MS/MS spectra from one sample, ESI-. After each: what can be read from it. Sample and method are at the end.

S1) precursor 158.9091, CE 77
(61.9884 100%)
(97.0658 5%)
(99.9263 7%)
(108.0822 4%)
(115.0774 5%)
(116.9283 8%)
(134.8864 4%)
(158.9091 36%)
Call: Unknown. tR 8.0 min.

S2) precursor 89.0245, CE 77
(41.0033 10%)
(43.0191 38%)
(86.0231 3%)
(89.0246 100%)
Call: Main product ions: 43.0191 C2H3O-, 41.0033 C2HO-. Composition C3H5O3-; not identified further. tR 8.0 min.

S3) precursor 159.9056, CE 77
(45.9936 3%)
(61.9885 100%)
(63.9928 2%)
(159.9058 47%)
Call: No confident match or formula. tR 8.0 min.

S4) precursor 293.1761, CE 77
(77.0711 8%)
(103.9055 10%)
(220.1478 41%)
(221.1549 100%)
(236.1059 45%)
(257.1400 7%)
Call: The ion is best explained as C17H25O4-. tR 8.0 min.

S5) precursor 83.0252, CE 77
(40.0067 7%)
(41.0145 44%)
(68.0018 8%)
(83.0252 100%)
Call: Ion C3H3N2O-, likely [M-H]- of C3H4N2O; structure open. tR 8.0 min.
Structure candidates for C3H4N2O [M-H]-, most likely first: N-cyanoacetamide, CC(=O)NC#N (0.43) | not listed (0.57)

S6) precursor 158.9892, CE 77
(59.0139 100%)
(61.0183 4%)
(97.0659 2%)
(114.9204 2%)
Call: Unassigned. tR 8.0 min.

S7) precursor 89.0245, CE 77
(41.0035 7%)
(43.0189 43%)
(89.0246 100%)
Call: Peaks explained: 43.0189 C2H3O-, 41.0035 C2HO-. Composition C3H5O3-; not identified further. tR 8.1 min.

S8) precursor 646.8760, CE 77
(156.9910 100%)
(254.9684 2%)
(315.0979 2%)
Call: Unassigned. tR 8.1 min.

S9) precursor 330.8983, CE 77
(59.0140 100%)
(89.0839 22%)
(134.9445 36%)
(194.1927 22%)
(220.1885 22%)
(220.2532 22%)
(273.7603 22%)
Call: No confident match or formula. tR 8.1 min.

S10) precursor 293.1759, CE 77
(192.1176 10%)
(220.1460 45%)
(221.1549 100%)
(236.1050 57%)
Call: Ion C17H25O4-, likely [M-H]- of C17H26O4; structure open. tR 8.2 min.
Structure candidates for C17H26O4 [M-H]-, most likely first: CC(C)(C)C1=CC(O)(CCC(=O)O)C=C(C(C)(C)C)C1=O (0.36) | CCOC(=O)C1=CC(O)(C(C)(C)C)C(=O)C(C(C)(C)C)=C1 (0.04) | (3,5-ditert-butyl-4-hydroxyphenyl) 3-hydroxypropanoate, CC(C)(C)c1cc(OC(=O)CCO)cc(C(C)(C)C)c1O (0.04) | not listed (0.56)

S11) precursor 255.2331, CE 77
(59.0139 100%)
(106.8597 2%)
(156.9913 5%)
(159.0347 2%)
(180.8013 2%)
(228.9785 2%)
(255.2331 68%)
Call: Ion C16H31O2-, likely [M-H]- of C16H32O2; structure open. tR 8.2 min.
Structure candidates for C16H32O2 [M-H]-, most likely first: Tetradecyl acetate, CCCCCCCCCCCCCCOC(C)=O (0.21) | tetradecan-2-yl acetate, CCCCCCCCCCCCC(C)OC(C)=O (0.04) | tetradecan-5-yl acetate, CCCCCCCCCC(CCCC)OC(C)=O (0.03) | tetradecan-7-yl acetate, CCCCCCCC(CCCCCC)OC(C)=O (0.03) | not listed (0.69)

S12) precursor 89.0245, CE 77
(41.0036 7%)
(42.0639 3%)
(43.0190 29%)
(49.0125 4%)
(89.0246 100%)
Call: Peaks explained: 43.0190 C2H3O-, 41.0036 C2HO-. Composition C3H5O3-; not identified further. tR 8.2 min.

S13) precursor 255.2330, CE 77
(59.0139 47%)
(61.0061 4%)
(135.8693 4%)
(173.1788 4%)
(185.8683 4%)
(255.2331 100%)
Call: Composition C16H31O2-; not identified further. tR 8.3 min.
Structure candidates for C16H32O2 [M-H]-, most likely first: tetradecan-2-yl acetate, CCCCCCCCCCCCC(C)OC(C)=O (0.14) | tetradecan-6-yl acetate, CCCCCCCCC(CCCCC)OC(C)=O (0.06) | Tetradecyl acetate, CCCCCCCCCCCCCCOC(C)=O (0.06) | tetradecan-7-yl acetate, CCCCCCCC(CCCCCC)OC(C)=O (0.05) | not listed (0.69)

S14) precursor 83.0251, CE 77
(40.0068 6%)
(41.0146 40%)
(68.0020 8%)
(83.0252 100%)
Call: Ion C3H3N2O-, likely [M-H]- of C3H4N2O; structure open. tR 8.3 min.
Structure candidates for C3H4N2O [M-H]-, most likely first: N-cyanoacetamide, CC(=O)NC#N (0.43) | not listed (0.57)

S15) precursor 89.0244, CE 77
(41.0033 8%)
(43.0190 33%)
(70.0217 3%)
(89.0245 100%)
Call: Assigned ions: 43.0190 C2H3O-, 41.0033 C2HO-. Composition C3H5O3-; not identified further. tR 8.3 min.

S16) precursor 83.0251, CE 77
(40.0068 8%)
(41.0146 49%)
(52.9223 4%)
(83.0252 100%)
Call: Composition C3H3N2O-; not identified further. tR 8.3 min.
Structure candidates for C3H4N2O [M-H]-, most likely first: 1,3-Dihydroimidazol-2-one, O=c1[nH]cc[nH]1 (0.28) | Cyanoacetamide, N#CCC(N)=O (0.05) | 4H-1,3-oxazol-5-imine, N=C1CN=CO1 (0.04) | not listed (0.63)

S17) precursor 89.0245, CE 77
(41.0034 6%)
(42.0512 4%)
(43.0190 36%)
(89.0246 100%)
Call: Assigned ions: 43.0190 C2H3O-, 41.0034 C2HO-. Composition C3H5O3-; not identified further. tR 8.4 min.

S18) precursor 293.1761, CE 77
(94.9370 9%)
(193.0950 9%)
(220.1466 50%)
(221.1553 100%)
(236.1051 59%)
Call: Composition C17H25O4-; not identified further. Likely class: Prenol lipids. tR 8.4 min.

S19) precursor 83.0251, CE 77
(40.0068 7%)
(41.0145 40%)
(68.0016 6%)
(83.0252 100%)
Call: Ion C3H3N2O-, likely [M-H]- of C3H4N2O; structure open. tR 8.4 min.
Structure candidates for C3H4N2O [M-H]-, most likely first: N-cyanoacetamide, CC(=O)NC#N (0.43) | not listed (0.57)

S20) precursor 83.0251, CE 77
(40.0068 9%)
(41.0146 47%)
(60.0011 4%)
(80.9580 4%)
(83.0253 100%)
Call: Composition C3H3N2O-; not identified further. tR 8.5 min.
Structure candidates for C3H4N2O [M-H]-, most likely first: 1,3-Dihydroimidazol-2-one, O=c1[nH]cc[nH]1 (0.28) | 4H-1,3-oxazol-5-imine, N=C1CN=CO1 (0.05) | Cyanoacetamide, N#CCC(N)=O (0.04) | not listed (0.63)

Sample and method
Organism: Escherichia coli
MS platform: Thermo Orbitrap Exploris 240
This injection: strain: clinical isolate; material: bacterial cell pellet; dose: 4x MIC; time: 0 h
Study: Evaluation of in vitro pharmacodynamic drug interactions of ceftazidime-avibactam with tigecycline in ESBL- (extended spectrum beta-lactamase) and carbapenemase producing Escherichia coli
